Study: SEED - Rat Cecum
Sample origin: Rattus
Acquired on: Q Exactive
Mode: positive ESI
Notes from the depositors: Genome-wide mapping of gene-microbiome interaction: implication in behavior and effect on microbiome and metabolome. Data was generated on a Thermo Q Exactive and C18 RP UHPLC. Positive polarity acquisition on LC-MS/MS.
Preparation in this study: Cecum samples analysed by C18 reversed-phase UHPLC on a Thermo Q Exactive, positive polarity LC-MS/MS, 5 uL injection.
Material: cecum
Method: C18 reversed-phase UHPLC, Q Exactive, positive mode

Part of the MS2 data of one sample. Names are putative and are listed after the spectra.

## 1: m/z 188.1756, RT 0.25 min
(72.081 999) "C4H10N+ from *CCCCN"
(84.081 240) "C5H10N+ loss of C4H12N2O"
(100.076 908) "C5H10NO+ from *CCCNC(C)=O"
(114.091 263) "C6H12NO+ loss of C3H10N2"
(117.102 132) "C5H13N2O+ from *NCCCNC(C)=O"
(129.102 122) "C6H13N2O+ from *CNCCCNC(C)=O"
(130.086 123)
(171.149 713) "C9H19N2O+ loss of NH3"
(184.012 133)
(188.176 685) "precursor"
## 2: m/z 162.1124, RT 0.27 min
(55.055 9)
(60.081 229) "C3H10N+ loss of C4H6O3"
(61.085 10)
(85.028 69) "C4H5O2+ loss of C3H11NO"
(101.060 21) "C5H9O2+ loss of C2H7NO"
(102.063 19)
(102.091 75) "C5H12NO+ loss of C2H4O2"
(103.039 284) "C4H7O3+ loss of C3H9N"
(126.091 17) "C7H12NO+ loss of 2 H2O"
(162.112 999) "precursor"
## 3: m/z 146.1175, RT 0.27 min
(60.081 485) "C3H10N+ loss of C4H6O2"
(72.081 79) "C4H10N+ loss of C3H6O2"
(84.081 55) "C5H10N+ loss of C2H6O2"
(87.044 934) "C4H7O2+ loss of C3H9N"
(88.047 24)
(100.112 51) "C6H14N+ loss of CH2O2"
(112.112 18)
(129.138 12)
(130.086 17)
(146.117 999) "precursor"
## 4: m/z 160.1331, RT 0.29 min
(55.055 105) "C4H7+ loss of C4H11NO2"
(60.081 298) "C3H10N+ loss of C5H8O2"
(70.065 78) "C4H8N+ loss of C4H10O2"
(83.049 61) "C5H7O+ loss of C3H11NO"
(101.060 486) "C5H9O2+ loss of C3H9N"
(113.071 50)
(114.055 25)
(116.047 30)
(133.034 25)
(160.133 999) "precursor"
## 5: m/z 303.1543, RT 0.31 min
(70.065 63) "C4H8N+"
(84.081 121) "C5H10N+"
(86.060 20)
(114.066 53)
(123.092 79) "C7H11N2+ loss of C6H12O6"
(128.071 26) "C6H10NO2+ loss of C7H13NO4"
(158.081 20)
(213.123 534) "C10H17N2O3+ loss of C3H6O3"
(214.126 22)
(303.154 999) "precursor"
## 6: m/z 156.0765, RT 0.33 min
(72.081 54) "C4H10N+ loss of C2N2O2"
(72.937 46)
(95.060 111) "C5H7N2+ loss of CH3NO2"
(110.071 999) "C5H8N3+ histidine immonium"
(112.039 123) "C5H6NO2+ loss of CH4N2"
(132.958 70)
(137.070 62)
(138.055 689)
(150.969 56)
(156.077 156) "precursor"
## 7: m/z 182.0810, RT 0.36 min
(87.044 673) "C4H7O2+ loss of C5H5NO"
(91.054 70) "C7H7+ benzyl/tropylium"
(96.044 827) "C5H6NO+ loss of C4H6O2"
(119.049 227) "C8H7O+ loss of CH5NO2"
(123.044 324) "C7H7O2+ loss of C2H5NO"
(136.076 999) "C8H10NO+ tyrosine immonium"
(147.044 160) "C9H7O2+ loss of H2O + NH3"
(164.070 103) "C9H10NO2+ loss of H2O"
(165.054 325) "C9H9O3+ loss of NH3"
(182.081 952) "precursor"
## 8: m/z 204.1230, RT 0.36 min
(60.081 177) "C3H10N+ loss of C6H8O4"
(84.044 277) "C4H6NO+ loss of C5H12O3"
(85.028 999) "C4H5O2+ loss of C5H13NO2"
(87.044 265) "C4H7O2+ loss of C5H11NO2"
(100.076 197) "C5H10NO+ loss of C4H8O3"
(126.055 339) "C6H8NO2+ loss of C3H10O2"
(126.091 184) "C7H12NO+ loss of C2H6O3"
(138.055 246) "C7H8NO2+ loss of C2H10O2"
(144.102 530) "C7H14NO2+ loss of C2H4O2"
(204.122 997) "precursor"
## 9: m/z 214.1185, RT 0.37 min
(55.055 114) "C4H7+ loss of C5H9N3O3"
(70.065 171) "C4H8N+ loss of C5H8N2O3"
(82.065 762) "C5H8N+ loss of C4H8N2O3"
(101.060 116) "C5H9O2+ loss of C4H7N3O"
(114.066 274) "C4H8N3O+ loss of C5H8O2"
(115.050 101) "C4H7N2O2+ loss of C5H9NO"
(195.111 94)
(196.108 492) "C9H14N3O2+ loss of H2O"
(198.112 112)
(214.119 999) "precursor"
## 10: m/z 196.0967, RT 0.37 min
(55.055 314) "C4H7+ loss of C6H7NO3"
(59.050 39)
(82.065 37)
(83.049 173) "C5H7O+ loss of C5H7NO2"
(87.044 87) "C4H7O2+ loss of C6H7NO"
(96.044 999) "C5H6NO+ loss of C5H8O2"
(101.060 580) "C5H9O2+ loss of C5H5NO"
(110.060 112) "C6H8NO+ loss of C4H6O2"
(178.086 31)
(196.096 970) "precursor"
## 11: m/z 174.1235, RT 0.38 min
(57.045 126) "C2H5N2+ loss of C5H11NO2"
(60.056 67)
(70.065 115) "C4H8N+ loss of C3H8N2O2"
(71.061 148) "C3H7N2+ loss of C4H9NO2"
(87.044 213) "C4H7O2+ loss of C3H9N3"
(101.060 80) "C5H9O2+ loss of C2H7N3"
(104.071 120) "C4H10NO2+ loss of C3H6N2"
(116.070 78) "C5H10NO2+ loss of C2H6N2"
(143.081 47) "C6H11N2O2+ loss of CH5N"
(174.124 999) "precursor"
## 12: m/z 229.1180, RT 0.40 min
(70.065 119) "C4H8N+ loss of C6H9NO4"
(72.081 75) "C4H10N+ loss of C6H7NO4"
(84.081 63) "C5H10N+ loss of C5H7NO4"
(100.076 302) "C5H10NO+ loss of C5H7NO3"
(114.066 72)
(132.076 95)
(183.112 125) "C9H15N2O2+ loss of CH2O2"
(193.097 82) "C10H13N2O2+ loss of 2 H2O"
(211.107 170) "C10H15N2O3+ loss of H2O"
(229.118 999) "precursor"

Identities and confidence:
1 (188.1756): C9H21N3O, seen as [M+H]+. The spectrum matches N1-Acetylspermidine, CC(=O)NCCCNCCCCN (MSI level 2). Class: Carboximidic acids and derivatives.
2 (162.1124): The ion is C7H16NO3+. (p = 1.00)
3 (146.1175): The ion is C7H16NO2+.
4 (160.1331): The ion is C8H18NO2+.
5 (303.1543): Ion formula probably C13H23N2O6+. Another ion of the same compound would help confirm this.
6 (156.0765): [M+H]+ of C6H9N3O2: histidine, NC(Cc1c[nH]cn1)C(=O)O. Likely class: Carboxylic acids and derivatives. (p = 0.93).
Structure candidates for C6H9N3O2 [M+H]+, most likely first: histidine, NC(Cc1c[nH]cn1)C(=O)O, p=0.93 | something else, p=0.07
7 (182.0810): [M+H]+ of C9H11NO3: Tyrosine, NC(Cc1ccc(O)cc1)C(=O)O. Likely class: Carboxylic acids and derivatives. (p = 0.90).
Structure candidates for C9H11NO3 [M+H]+, most likely first: Tyrosine, NC(Cc1ccc(O)cc1)C(=O)O, p=0.90 | something else, p=0.10
8 (204.1230): The ion is C9H18NO4+. (p = 1.00)
9 (214.1185): Likely formula C9H15N3O3 ([M+H]+, ion C9H16N3O3+). (p = 0.71)
10 (196.0967): The ion is C10H14NO3+.
11 (174.1235): Likely formula C7H15N3O2 ([M+H]+, ion C7H16N3O2+). Likely class: Carboxylic acids and derivatives.
Structure candidates for C7H15N3O2 [M+H]+, most likely first: CN=C(NC)NCCCC(=O)O (in silico), p=0.21 | something else, p=0.79
12 (229.1180): The ion is C10H17N2O4+.
